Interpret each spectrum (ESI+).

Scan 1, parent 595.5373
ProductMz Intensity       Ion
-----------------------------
   81.069       3.8
   83.086       3.3
   95.085       3.5
  109.102       4.3  C8H13+
  119.086       4.3  C9H11+
  123.119       4.4
  133.098       4.0 C5H13N2O2+
  135.117       5.7 C10H15+
  147.115       3.8
  175.144       5.4 C8H19N2O2+
  179.181       5.7
  198.181       3.4
  203.175       3.2
  245.227      25.0 C18H29+
  263.237      22.9 C18H31O+
  279.235       6.9
  280.264     100.0 C18H34NO+
  281.247       8.9 C18H33O2+
  296.256      18.8 C18H34NO2+
  297.263      16.6
  298.271      25.9 C18H36NO2+
  318.239       5.4
ID: The ion is C36H71N2O4+. Retention time: 437 s.

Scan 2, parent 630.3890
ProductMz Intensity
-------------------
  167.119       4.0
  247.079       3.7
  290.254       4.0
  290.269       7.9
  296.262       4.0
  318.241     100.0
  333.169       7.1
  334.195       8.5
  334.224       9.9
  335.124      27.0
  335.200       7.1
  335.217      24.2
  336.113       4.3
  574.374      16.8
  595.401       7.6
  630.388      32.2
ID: No annotation. Retention time: 431 s.

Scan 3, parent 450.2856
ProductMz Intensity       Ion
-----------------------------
   75.041       3.0
   80.051       6.2
   95.091      10.2
  105.070      10.7   C8H9+
  107.050      39.5  C7H7O+
  117.090      11.3 C6H13O2+
  119.086      11.4  C9H11+
  121.062       3.8
  123.116       3.9
  133.065     100.0  C9H9O+
  145.065       4.2 C10H9O+
  147.083      48.5
  163.074      13.3 C10H11O2+
  165.089      17.9
  181.088      67.8 C10H13O3+
  223.136      15.6
  433.242      14.5
ID: Likely formula C25H36O6 ([M+NH4]+, ion C25H40NO6+). Retention time: 434 s.

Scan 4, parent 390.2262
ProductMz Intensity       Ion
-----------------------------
   91.053       8.2   C7H7+
  105.070      51.8   C8H9+
  107.049      55.1  C7H7O+
  111.042       5.5
  119.086      11.6  C9H11+
  121.064      13.5  C8H9O+
  131.050       6.6  C9H7O+
  133.065     100.0  C9H9O+
  135.080       7.9 C9H11O+
  145.063      16.2
  147.081      35.3 C10H11O+
  149.098       5.7
  155.072       8.1
  163.076      43.7 C10H11O2+
  165.091       8.3 C10H13O2+
  173.084      20.5
  181.084      24.1 C10H13O3+
  207.100       8.9 C12H15O3+
  223.132       6.2 C13H19O3+
  239.100       6.5
  245.223       5.7
  373.185      38.7
ID: The ion is C22H32NO5+. Retention time: 434 s.

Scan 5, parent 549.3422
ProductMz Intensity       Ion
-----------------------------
   86.097      17.7 C5H12N+
  103.056       2.8
  114.129      29.2 C7H16N+
  119.085       5.5  C9H11+
  120.081     100.0 C8H10N+
  188.146      10.2
  233.163      81.1
  261.159      91.7 C15H21N2O2+
  261.194      62.4
  289.193      82.9
  329.260      14.0 C21H33N2O+
  335.217      18.7
  357.251      10.5
  363.202      21.2 C18H27N4O4+
  363.244       8.8 C24H31N2O+
  391.235       9.8
  402.275      46.9
  408.227      48.5 C24H30N3O3+
  436.253      42.3
  504.322      14.6 C31H42N3O3+ loss of CH3NO
  521.345      38.8 C31H45N4O3+ loss of CO
  549.350       9.4
ID: Likely formula C32H44N4O4 ([M+H]+, ion C32H45N4O4+). Retention time: 465 s.

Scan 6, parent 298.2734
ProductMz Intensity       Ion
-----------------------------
   55.056      53.0   C4H7+
   67.056      53.5
   69.071      75.9   C5H9+
   79.055      34.0   C6H7+
   81.070     100.0   C6H9+
   83.086      50.3  C6H11+
   91.055      28.2   C7H7+
   93.069      33.4   C7H9+
   95.085      87.2  C7H11+
   97.063      22.3
   97.100      33.4  C7H13+
  105.069      21.5   C8H9+
  107.084      25.9  C8H11+
  109.101      62.1  C8H13+
  119.086      30.6  C9H11+
  123.115      22.5
  133.100      26.1 C10H13+
  147.116      21.8 C11H15+
  245.225      25.7 C18H29+ loss of 2 H2O + NH3
  263.236      33.5 C18H31O+ loss of H2O + NH3
  281.243      28.1
  298.273      23.5 C18H36NO2+ precursor
ID: The ion is C18H36NO2+. Retention time: 438 s.

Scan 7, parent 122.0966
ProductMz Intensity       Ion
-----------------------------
   41.045       3.0
   42.041       2.0
   51.028       6.4
   53.042       5.4
   65.040       7.5 C5H5+ loss of C3H7N
   66.048       2.5
   67.042       3.2
   77.039      34.3 C6H5+ loss of C2H7N
   78.034       6.1 C5H4N+ loss of C3H8
   79.054      42.2 C6H7+ loss of C2H5N
   80.050       6.3 C5H6N+ loss of C3H6
   81.069       4.5 C6H9+ loss of C2H3N
   92.050       4.5 C6H6N+ loss of C2H6
  103.053       2.4
  105.056       1.6
  106.066      37.6 C7H8N+ loss of CH4
  107.072      24.8
  120.082      16.1
  122.096     100.0 C8H12N+ precursor
ID: Likely formula C8H11N ([M+H]+, ion C8H12N+). Retention time: 434 s.
Possible structures for C8H11N [M+H]+ (probability): 2,4,6-Trimethylpyridine, Cc1cc(C)nc(C)c1, p=15%; 2,3,6-trimethylpyridine, Cc1ccc(C)c(C)n1, p=6%; 2,3,5-Trimethylpyridine, Cc1cnc(C)c(C)c1, p=4%; other, p=75%

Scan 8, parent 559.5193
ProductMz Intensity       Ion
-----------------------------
   81.071       7.8   C6H9+
   83.086       5.6  C6H11+
   95.087       9.1  C7H11+
   97.100       5.2  C7H13+
  109.100       8.2
  123.116       7.3  C9H15+
  133.102       6.5 C10H13+
  147.114       9.5 C6H15N2O2+
  154.126       6.9
  163.149       5.6 C12H19+
  175.150       7.2
  189.165       5.4 C14H21+
  221.228       6.6 C16H29+
  235.204       6.8 C16H27O+
  245.225      27.8 C18H29+
  253.213       5.7
  263.236      46.0 C18H31O+
  280.262     100.0 C18H34NO+
  524.476       5.4
  524.493       8.2
  542.489       7.9 C36H64NO2+ loss of NH3
  559.515      39.1 C36H67N2O2+ precursor
ID: The ion is C36H67N2O2+. Retention time: 428 s.

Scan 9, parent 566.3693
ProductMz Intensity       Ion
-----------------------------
   86.097       5.7 C5H12N+
  114.130      21.4
  120.082      51.9 C8H10N+
  188.146       3.7
  216.169       5.2 C10H22N3O2+
  233.165      42.8 C14H21N2O+
  261.159      43.4 C15H21N2O2+
  261.196      56.4 C16H25N2O+
  289.189      68.0
  329.257       6.7
  335.201       4.9 C23H27O2+
  357.257       8.3
  363.253       6.8
  391.239       4.1
  402.275      34.8 C23H36N3O3+
  408.231      32.3
  418.252       3.7
  436.261      45.4
  464.233       3.8
  504.327       9.6 C31H42N3O3+ loss of CH6N2O
  521.342      57.5
  549.345     100.0 C32H45N4O4+ loss of NH3
ID: The ion is C32H48N5O4+. Class: Carboxylic acids and derivatives. Retention time: 465 s.

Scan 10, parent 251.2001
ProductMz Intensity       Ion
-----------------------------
   41.044      26.5
   45.038      20.8
   55.021      24.5
   55.056      24.4
   57.072      39.0
   67.055      67.3   C5H7+
   81.070     100.0   C6H9+
   83.050      24.5  C5H7O+
   85.069      22.9
   91.056      19.6
   93.070      43.8   C7H9+
   95.087      86.3  C7H11+
   97.065      26.4  C6H9O+
  107.087      27.8  C8H11+
  109.101      17.3  C8H13+
  117.070      13.4   C9H9+
  119.086      13.5  C9H11+
  121.101      13.6  C9H13+
  123.118      22.9  C9H15+
  135.118      24.0 C10H15+
  149.135      15.1
  159.113      15.6
ID: The ion is C16H27O2+. Retention time: 403 s.

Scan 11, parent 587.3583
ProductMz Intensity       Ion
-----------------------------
   87.048      24.0
  121.065      28.3  C8H9O+
  161.092       4.4
  163.076      15.4 C10H11O2+
  167.115       4.5
  177.128      74.1 C12H17O+
  180.140       3.5
  207.104      71.5
  263.161     100.0
  272.226       2.8
  308.189       6.0
  318.248      12.3
  320.249      12.3
  321.280       9.3
ID: [M+H]+ of C34H50O8; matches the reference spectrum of Cc1cc(CCC(=O)OCCOCCOCCOC(=O)CCc2cc(C)c(O)c(C(C)(C)C)c2)cc(C(C)(C)C)c1O. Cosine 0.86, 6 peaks. Retention time: 437 s.

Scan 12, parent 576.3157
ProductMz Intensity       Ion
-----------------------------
  133.064       7.7  C9H9O+
  137.057       6.6
  149.022       8.5
  161.060      46.5 C10H9O2+
  163.076      16.1 C10H11O2+
  179.070      27.8 C10H11O3+
  193.087     100.0 C11H13O3+
  199.076      12.1 C13H11O2+
  205.088       6.7
  259.077       7.1 C18H11O2+
  279.096       6.4
  279.155       7.8
  279.235       8.6
  280.262      29.3 C18H34NO+
  291.099      29.0 C19H15O3+
  296.253      15.0
  297.264      14.2
  301.145       7.2 C18H21O4+
  323.132      15.7 C13H23O9+
  393.166      32.1
  425.191      12.2
  457.217      14.3
ID: The ion is C31H46NO9+. Retention time: 426 s.

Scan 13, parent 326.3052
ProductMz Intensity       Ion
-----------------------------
   55.054      11.4   C4H7+
   55.059       7.6
   65.040      12.4   C5H5+
   67.055      41.9   C5H7+
   69.071      17.0   C5H9+
   79.056      13.6
   81.072      75.8
   83.085      28.0  C6H11+
   93.071      17.3   C7H9+
   95.087      89.2  C7H11+
   97.101      30.2  C7H13+
   98.983      73.5
  100.075      20.5 C5H10NO+
  109.102      56.1  C8H13+
  119.090      25.1
  123.120      42.6
  133.101      32.4 C10H13+
  203.183      14.6
  273.256      71.9 C20H33+ loss of 2 H2O + NH3
  280.142      17.1
  291.267     100.0 C20H35O+ loss of H2O + NH3
  308.292      26.9 C20H38NO+ loss of H2O
ID: The ion is C20H40NO2+. Retention time: 442 s.

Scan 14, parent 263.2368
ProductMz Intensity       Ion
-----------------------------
   41.041      12.1
   55.056      19.2
   65.038      15.3   C5H5+
   67.055     100.0   C5H7+
   69.070      15.8   C5H9+
   79.055      48.6   C6H7+
   81.069      86.0   C6H9+
   83.084      13.6  C6H11+
   91.054      54.1   C7H7+
   93.070      34.5   C7H9+
   95.085      98.0  C7H11+
   97.062      22.6
  105.069      22.6   C8H9+
  107.085      27.9  C8H11+
  109.101      53.1  C8H13+
  117.067      16.1
  119.084      32.5  C9H11+
  123.117      21.0  C9H15+
  147.114      12.2
  161.127      15.1
  245.228      12.5 C18H29+ loss of H2O
  263.239      56.5 C18H31O+ precursor
ID: The ion is C18H31O+. Retention time: 426 s.

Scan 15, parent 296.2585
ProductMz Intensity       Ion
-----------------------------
   55.020      22.1
   55.057      13.4
   67.056      58.6
   69.072      25.0
   79.056      30.3
   81.071      89.0   C6H9+
   83.051      14.6  C5H7O+
   91.055      17.0   C7H7+
   93.071      36.7   C7H9+
   95.086      79.7  C7H11+
  107.086      18.1  C8H11+
  109.102      37.9  C8H13+
  113.097      19.4 C7H13O+
  121.101      25.4  C9H13+
  125.097      34.7 C8H13O+
  133.101      13.8 C10H13+
  135.117      22.3 C10H15+
  149.133      14.6 C11H17+
  243.211      13.6 C18H27+ loss of 2 H2O + NH3
  261.222      18.1 C18H29O+ loss of H2O + NH3
  279.233     100.0 C18H31O2+ loss of NH3
  296.257      29.0 C18H34NO2+ precursor
ID: The ion is C18H34NO2+. Retention time: 415 s.

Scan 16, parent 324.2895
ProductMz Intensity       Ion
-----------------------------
   55.057       9.6
   67.056      34.0
   69.072      15.1
   79.056      16.9
   81.071      59.3   C6H9+
   83.086      11.8  C6H11+
   85.102       7.9  C6H13+
   93.071      18.4   C7H9+
   95.087      54.1  C7H11+
   97.065       7.4  C6H9O+
   97.102       8.1  C7H13+
  107.086      13.9  C8H11+
  109.102      31.7  C8H13+
  113.097       9.8 C7H13O+
  121.101       8.2  C9H13+
  123.117      15.5  C9H15+
  125.096      10.7 C8H13O+
  271.244       7.6 C20H31+ loss of 2 H2O + NH3
  279.268      11.2 C19H35O+ loss of CH3NO
  289.255      21.9 C20H33O+ loss of H2O + NH3
  307.264     100.0 C20H35O2+ loss of NH3
  324.294      25.9
ID: The ion is C20H38NO2+. Retention time: 452 s.

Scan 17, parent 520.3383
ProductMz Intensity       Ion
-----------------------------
   46.069       2.0
   60.089       4.5
   83.052       2.6
   86.097      15.5 C5H12N+
   93.071       2.8
  104.107      48.1 C5H14NO+
  105.070      14.6   C8H9+
  119.052       4.2
  119.086      12.5  C9H11+
  123.117       2.1
  125.001      17.6 C2H6O4P+
  129.055       2.2
  137.138       3.4
  184.074      88.5 C5H15NO4P+
  195.035      12.7
  217.200       5.6
  249.109       9.1
  502.319      32.0
  503.235       8.6
  503.245      10.7
  520.339     100.0 C26H51NO7P+ precursor
ID: lysophosphatidylcholine; LPC 18:2; C26H50NO7P; [M+H]+. Retention time: 466 s.

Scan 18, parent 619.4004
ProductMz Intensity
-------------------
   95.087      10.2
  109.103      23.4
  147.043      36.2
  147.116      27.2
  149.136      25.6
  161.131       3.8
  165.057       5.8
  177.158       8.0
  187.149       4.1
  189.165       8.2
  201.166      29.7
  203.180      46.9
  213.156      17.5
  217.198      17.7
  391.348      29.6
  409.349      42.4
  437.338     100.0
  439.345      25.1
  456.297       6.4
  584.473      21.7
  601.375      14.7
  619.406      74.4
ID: Not annotated. Retention time: 476 s.

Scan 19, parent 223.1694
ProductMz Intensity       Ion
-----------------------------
   43.021       1.9
   68.999       1.6
   85.029      14.1 C4H5O2+
   96.055       1.1
  111.044       1.9 C6H7O2+
  124.052      37.7
  125.059       6.3 C7H9O2+ loss of C7H14
  133.071       0.9
  137.060      15.4 C8H9O2+ loss of C6H14
  138.069       1.9
  149.024       0.9
  163.100       1.1
  191.000       3.8
  207.033       5.8
  223.169     100.0 C14H23O2+ precursor
ID: Likely formula C14H22O2 ([M+H]+, ion C14H23O2+). Retention time: 407 s.

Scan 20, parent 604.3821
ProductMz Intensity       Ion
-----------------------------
   87.045      13.2 C4H7O2+
  121.064       5.3  C8H9O+
  161.096       2.1
  163.076       7.7 C10H11O2+
  177.128      66.1 C12H17O+
  207.102      62.3 C12H15O3+
  219.139       9.9 C14H19O2+
  263.164     100.0 C16H23O3+
  475.230      28.2 C26H35O8+
  531.274       4.4
  531.304       9.7
  604.381      67.6 C34H54NO8+ precursor
ID: [M+NH4]+ of C34H50O8: Cc1cc(CCC(=O)OCCOCCOCCOC(=O)CCc2cc(C)c(O)c(C(C)(C)C)c2)cc(C(C)(C)C)c1O, or an isomer much like it. Retention time: 437 s.
Possible structures for C34H50O8 [M+NH4]+ (probability): Cc1cc(CCC(=O)OCCOCCOCCOC(=O)CCc2cc(C)c(O)c(C(C)(C)C)c2)cc(C(C)(C)C)c1O, p=40%; Cc1cc(O)c(C(C)(C)C)cc1CCC(=O)OCCOCCOCCOC(=O)CCc1cc(C(C)(C)C)c(O)cc1C, p=5%; other, p=55%

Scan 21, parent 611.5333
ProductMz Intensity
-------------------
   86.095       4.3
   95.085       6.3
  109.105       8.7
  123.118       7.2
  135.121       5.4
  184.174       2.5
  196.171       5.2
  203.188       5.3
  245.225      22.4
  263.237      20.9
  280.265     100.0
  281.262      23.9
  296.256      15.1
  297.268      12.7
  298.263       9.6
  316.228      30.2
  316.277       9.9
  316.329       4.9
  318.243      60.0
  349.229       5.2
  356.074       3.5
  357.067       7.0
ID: Unknown. Retention time: 409 s.

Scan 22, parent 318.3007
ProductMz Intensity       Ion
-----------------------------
   56.051       1.7
   57.071       4.1   C4H9+
   71.088       5.7
   88.076      20.6 C4H10NO+
  118.082       2.2
  118.094       2.4
  122.081       3.2 C4H12NO3+
  256.269       1.4
  270.278      52.6 C17H36NO+ loss of CH4O2
  270.299       1.5
  300.287       4.7 C18H38NO2+ loss of H2O
  318.299     100.0 C18H40NO3+ precursor
ID: The ion is C18H40NO3+. Retention time: 403 s.
Possible structures for C18H39NO3 [M+H]+ (probability): N,N-bis(2-hydroxyethyl)tetradecan-1-amine oxide, CCCCCCCCCCCCCC[N+]([O-])(CCO)CCO, p=27%; other, p=73%

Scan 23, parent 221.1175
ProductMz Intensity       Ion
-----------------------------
   77.039       8.4   C6H5+
   79.056       3.9
   91.057      10.3
  103.055       7.7   C8H7+
  105.070      30.5   C8H9+
  115.055       7.8   C9H7+
  117.066       5.9
  121.064      17.9  C8H9O+
  128.060       5.0
  131.050      15.5 C9H7O+ loss of C4H10O2
  133.064       6.5 C9H9O+ loss of C4H8O2
  133.101      13.2 C10H13+ loss of C3H4O3
  137.058       4.9
  143.089       4.3
  145.066      15.5
  146.072      26.1
  160.088       4.3
  161.095     100.0 C11H13O+ loss of C2H4O2
  165.054       3.6
  175.125       3.9
  179.105       8.4 C11H15O2+ loss of C2H2O
  221.118      17.1 C13H17O3+ precursor
ID: The ion is C13H17O3+. Retention time: 407 s.

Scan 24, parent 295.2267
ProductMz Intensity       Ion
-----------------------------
   55.058      19.5
   67.056      37.6
   71.085      15.2  C5H11+
   79.055      36.1   C6H7+
   81.034      15.4  C5H5O+
   81.072      55.9
   83.086      18.0  C6H11+
   91.056      55.1
   93.071      50.3   C7H9+
   95.086      34.3  C7H11+
   99.079      20.6 C6H11O+
  105.070      31.4   C8H9+
  107.086      37.3  C8H11+
  109.104      31.9
  119.087      30.5
  121.102      36.7  C9H13+
  133.098      15.7
  135.118      46.1 C10H15+
  151.112      39.9 C10H15O+
  179.144     100.0 C12H19O+
  221.154      20.2 C14H21O2+ loss of C4H10O
  277.218      63.3 C18H29O2+ loss of H2O
ID: Best ion formula, uncertain: C18H31O3+. Retention time: 432 s.

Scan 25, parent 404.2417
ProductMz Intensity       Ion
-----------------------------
   77.043       7.7
   80.051       7.8  C5H6N+
   91.056      14.6   C7H7+
   93.076      12.7
   95.083       4.3
  105.068      11.2
  105.074      60.4
  107.050      85.8  C7H7O+
  109.103       4.6
  117.071      18.9   C9H9+
  119.086      11.9  C9H11+
  121.064      33.7  C8H9O+
  133.065      60.3  C9H9O+
  145.066      18.4 C10H9O+
  147.082      63.7
  159.074       5.5
  163.076     100.0 C10H11O2+
  173.087      11.5
  189.088      18.0
  263.164      14.2 C16H23O3+
  369.303      16.8
ID: The ion is C23H34NO5+. Retention time: 439 s.

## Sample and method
Source given for the study: unidentified soil organisms
Mass spectrometer: TripleTOF 5600
Material: soil
Method: positive mode, TripleTOF 5600
Study: Nitrogen deposition soil samples
